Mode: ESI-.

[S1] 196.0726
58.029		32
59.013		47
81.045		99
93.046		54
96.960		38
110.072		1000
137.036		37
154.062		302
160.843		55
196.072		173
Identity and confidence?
C8H11N3O3, seen as [M-H]-. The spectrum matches N-Acetylhistidine, CC(=O)NC(Cc1cnc[nH]1)C(=O)O (MSI level 2). Retention 1.1 min. Collision energy 40.
Peak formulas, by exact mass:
  58.029 C2H4NO-
  59.013 C2H3O2- acetate or sugar cross-ring ion
  81.045 C4H5N2- from *Cc1cnc[nH]1
  93.046 C5H5N2-
  110.072 C5H8N3-
  137.036 C6H5N2O2- from *C(Cc1cnc[nH]1)C(=O)O
  154.062 C6H8N3O2-
  196.072 C8H10N3O3- (precursor)

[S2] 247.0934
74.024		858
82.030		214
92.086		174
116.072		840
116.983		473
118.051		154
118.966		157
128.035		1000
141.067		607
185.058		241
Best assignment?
Likely formula C9H16N2O6 ([M-H]-, ion C9H15N2O6-). Class: Carboxylic acids and derivatives. Retention 1.1 min. Collision energy 40.
Peak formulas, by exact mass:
  74.024 C2H4NO2-
  82.030 C4H4NO-
  116.072 C5H10NO2-
  116.983 C3HO5-
  118.051 C4H8NO3-
  128.035 C5H6NO3-
  141.067 C6H9N2O2-
Possible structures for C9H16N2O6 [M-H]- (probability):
  gamma-glutamylthreonine, CC(O)C(NC(=O)CCC(N)C(=O)O)C(=O)O (23%)
  Glu-Thr, CC(O)C(NC(=O)C(N)CCC(=O)O)C(=O)O (18%)
  something else (59%)

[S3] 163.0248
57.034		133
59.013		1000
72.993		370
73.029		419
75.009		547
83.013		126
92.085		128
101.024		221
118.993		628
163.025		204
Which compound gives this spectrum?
Ion formula C5H7O6-; adduct and structure open. Retention 1.1 min. Collision energy 40.
Peak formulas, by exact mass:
  57.034 C3H5O-
  59.013 C2H3O2-
  72.993 C2HO3-
  73.029 C3H5O2-
  75.009 C2H3O3-
  83.013 C4H3O2-
  101.024 C4H5O3-
  163.025 C5H7O6- (precursor)

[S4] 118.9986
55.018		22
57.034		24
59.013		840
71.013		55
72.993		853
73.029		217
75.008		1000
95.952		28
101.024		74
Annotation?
Ion formula C3H3O5-; adduct and structure open. Retention 1.0 min. Collision energy 40.
Peak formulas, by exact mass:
  72.993 C2HO3-
  75.008 C2H3O3-

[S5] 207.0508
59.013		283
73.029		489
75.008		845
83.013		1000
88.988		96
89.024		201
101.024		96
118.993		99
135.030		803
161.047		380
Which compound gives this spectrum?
Ion formula C7H11O7-; adduct and structure open. Retention 1.1 min. Collision energy 40.
Peak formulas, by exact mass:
  59.013 C2H3O2-
  73.029 C3H5O2-
  75.008 C2H3O3-
  83.013 C4H3O2-
  88.988 C2HO4-
  89.024 C3H5O3-
  101.024 C4H5O3-
  135.030 C4H7O5-

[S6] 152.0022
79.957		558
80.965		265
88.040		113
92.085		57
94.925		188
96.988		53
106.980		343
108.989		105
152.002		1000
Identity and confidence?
Ion formula C3H6NO4S-; adduct and structure open. Class: Organic sulfonic acids and derivatives. Retention 0.9 min. Collision energy 40.
Peak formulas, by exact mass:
  80.965 HO3S-
  88.040 C3H6NO2-
  106.980 C2H3O3S-
  152.002 C3H6NO4S- (precursor)

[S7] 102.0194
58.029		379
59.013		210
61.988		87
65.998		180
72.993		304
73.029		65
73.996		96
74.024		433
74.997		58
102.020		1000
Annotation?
Ion formula C3H4NO3-; adduct and structure open. Class: Carboxylic acids and derivatives. Retention 1.0 min. Collision energy 40.
Peak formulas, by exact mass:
  58.029 C2H4NO-
  59.013 C2H3O2-
  65.998 C3NO-
  72.993 C2HO3-
  74.024 C2H4NO2-
  102.020 C3H4NO3- (precursor)

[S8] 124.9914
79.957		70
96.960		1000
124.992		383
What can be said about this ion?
Best structure, with high confidence: Ethyl sulfate, CCOS(=O)(=O)O (C2H6O4S, [M-H]-). Retention 1.2 min. Collision energy 40.
Peak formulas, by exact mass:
  96.960 HO4S- hydrogen sulfate
  124.992 C2H5O4S- (precursor)
Possible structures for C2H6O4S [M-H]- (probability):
  Ethyl sulfate, CCOS(=O)(=O)O (96%)
  something else (4%)

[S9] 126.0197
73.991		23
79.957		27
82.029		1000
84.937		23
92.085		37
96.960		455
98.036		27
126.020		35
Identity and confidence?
Likely formula C5H5NO3 ([M-H]-, ion C5H4NO3-). Retention 1.1 min. Collision energy 40.
Peak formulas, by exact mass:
  82.029 C4H4NO-
  126.020 C5H4NO3- (precursor)

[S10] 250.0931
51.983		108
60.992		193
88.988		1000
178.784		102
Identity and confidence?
Ion formula C9H16NO7-; adduct and structure open. Retention 1.0 min. Collision energy 40.
Peak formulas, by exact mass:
  60.992 CHO3-
  88.988 C2HO4-
Possible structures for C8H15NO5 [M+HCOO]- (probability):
  2-(Acetylamino)-2,6-Dideoxy-Alpha-Galactopyranose, CC(=O)NC1C(O)OC(C)C(O)C1O (11%)
  something else (89%)

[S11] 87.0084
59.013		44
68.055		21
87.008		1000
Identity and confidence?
Ion formula C3H3O3-; adduct and structure open. Possibly formed in the source. Retention 1.2 min. Collision energy 40.
Peak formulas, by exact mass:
  59.013 C2H3O2-
  87.008 C3H3O3- (precursor)

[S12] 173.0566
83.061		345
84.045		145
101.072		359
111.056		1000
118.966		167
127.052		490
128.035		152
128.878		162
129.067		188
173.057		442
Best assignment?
Ion formula C6H9N2O4-; adduct and structure open. Class: Carboxylic acids and derivatives. Retention 1.1 min. Collision energy 40.
Peak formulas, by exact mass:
  83.061 C4H7N2-
  84.045 C4H6NO-
  101.072 C4H9N2O-
  111.056 C5H7N2O-
  127.052 C5H7N2O2-
  128.035 C5H6NO3-
  129.067 C5H9N2O2-
  173.057 C6H9N2O4- (precursor)

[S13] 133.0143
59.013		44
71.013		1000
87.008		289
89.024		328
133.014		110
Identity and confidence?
Ion formula C4H5O5-; adduct and structure open. Retention 1.0 min. Collision energy 40.
Peak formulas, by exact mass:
  59.013 C2H3O2-
  71.013 C3H3O2-
  87.008 C3H3O3-
  89.024 C3H5O3-
  133.014 C4H5O5- (precursor)

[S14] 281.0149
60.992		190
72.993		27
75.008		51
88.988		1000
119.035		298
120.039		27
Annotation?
Formula C8H10O11 ([M-H]-), rings plus double bonds: 4. No structure assigned. Retention 1.0 min. Collision energy 40.
Peak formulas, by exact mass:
  60.992 CHO3-
  75.008 C2H3O3-
  88.988 C2HO4-
  119.035 C4H7O4-

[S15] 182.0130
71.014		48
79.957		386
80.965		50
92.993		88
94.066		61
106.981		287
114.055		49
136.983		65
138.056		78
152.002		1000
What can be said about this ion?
Likely formula C4H9NO5S ([M-H]-, ion C4H8NO5S-). Class: Organic sulfonic acids and derivatives. Retention 0.9 min. Collision energy 40.
Peak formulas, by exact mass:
  71.014 C3H3O2-
  80.965 HO3S-
  106.981 C2H3O3S-
  152.002 C3H6NO4S-
Possible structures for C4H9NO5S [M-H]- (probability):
  O=CN(CO)CCS(=O)(=O)O (in silico) (17%)
  N-Glycolyltaurine, O=C(CO)NCCS(=O)(=O)O (8%)
  something else (75%)

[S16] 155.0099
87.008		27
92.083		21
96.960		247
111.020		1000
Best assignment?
Likely formula C5H4N2O4 ([M-H]-, ion C5H3N2O4-). Retention 1.2 min. Collision energy 40.
Peak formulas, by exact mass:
  111.020 C4H3N2O2-
Possible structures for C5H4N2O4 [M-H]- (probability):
  Orotic acid, O=C(O)c1cc(O)nc(O)n1 (12%)
  2,4-dihydroxypyrimidine-5-carboxylic acid, O=C(O)c1c[nH]c(=O)[nH]c1=O (6%)
  1H-pyrazole-3,5-dicarboxylic acid, O=C(O)c1cc(C(=O)O)[nH]n1 (3%)
  something else (79%)

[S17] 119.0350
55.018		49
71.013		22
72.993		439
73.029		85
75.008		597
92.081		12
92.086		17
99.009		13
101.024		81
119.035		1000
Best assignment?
Ion formula C4H7O4-; adduct and structure open. Retention 1.0 min. Collision energy 40.
Peak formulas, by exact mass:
  55.018 C3H3O-
  72.993 C2HO3-
  73.029 C3H5O2-
  75.008 C2H3O3-
  101.024 C4H5O3-
  119.035 C4H7O4- (precursor)

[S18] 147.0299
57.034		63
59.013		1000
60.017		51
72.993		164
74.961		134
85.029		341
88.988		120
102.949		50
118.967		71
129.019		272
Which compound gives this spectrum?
Ion formula C5H7O5-; adduct and structure open. Retention 1.0 min. Collision energy 40.
Peak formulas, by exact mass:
  57.034 C3H5O-
  59.013 C2H3O2-
  72.993 C2HO3-
  85.029 C4H5O2-
  88.988 C2HO4-
  129.019 C5H5O4-

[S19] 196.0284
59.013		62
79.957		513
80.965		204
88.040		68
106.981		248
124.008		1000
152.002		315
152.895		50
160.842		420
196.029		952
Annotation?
Likely formula C5H11NO5S ([M-H]-, ion C5H10NO5S-). Class: Organic sulfonic acids and derivatives. Retention 1.0 min. Collision energy 40.
Peak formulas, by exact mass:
  59.013 C2H3O2-
  80.965 HO3S-
  88.040 C3H6NO2-
  106.981 C2H3O3S-
  124.008 C2H6NO3S-
  152.002 C3H6NO4S-
  196.029 C5H10NO5S- (precursor)
Possible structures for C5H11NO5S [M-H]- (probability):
  2-(2-hydroxypropanoylamino)ethanesulfonic acid, CC(O)C(=O)NCCS(=O)(=O)O (in silico) (23%)
  something else (77%)

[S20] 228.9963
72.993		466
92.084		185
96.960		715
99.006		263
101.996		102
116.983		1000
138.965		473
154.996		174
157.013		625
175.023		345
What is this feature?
Likely formula C6H8O8 ([M+Na-2H]-, ion C6H6NaO8-). Another ion of the same compound would help confirm this. Retention 0.9 min. Collision energy 40.
Peak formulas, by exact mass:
  72.993 C2HO3-
  99.006 C2H4NaO3-
  116.983 C3HO5-
  138.965 C3NaO5-
  154.996 C4H4NaO5-
  157.013 C4H6NaO5-

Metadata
Sample origin: Canis lupus familiaris
Acquired on: Thermo Q Exactive Orbitrap
Sample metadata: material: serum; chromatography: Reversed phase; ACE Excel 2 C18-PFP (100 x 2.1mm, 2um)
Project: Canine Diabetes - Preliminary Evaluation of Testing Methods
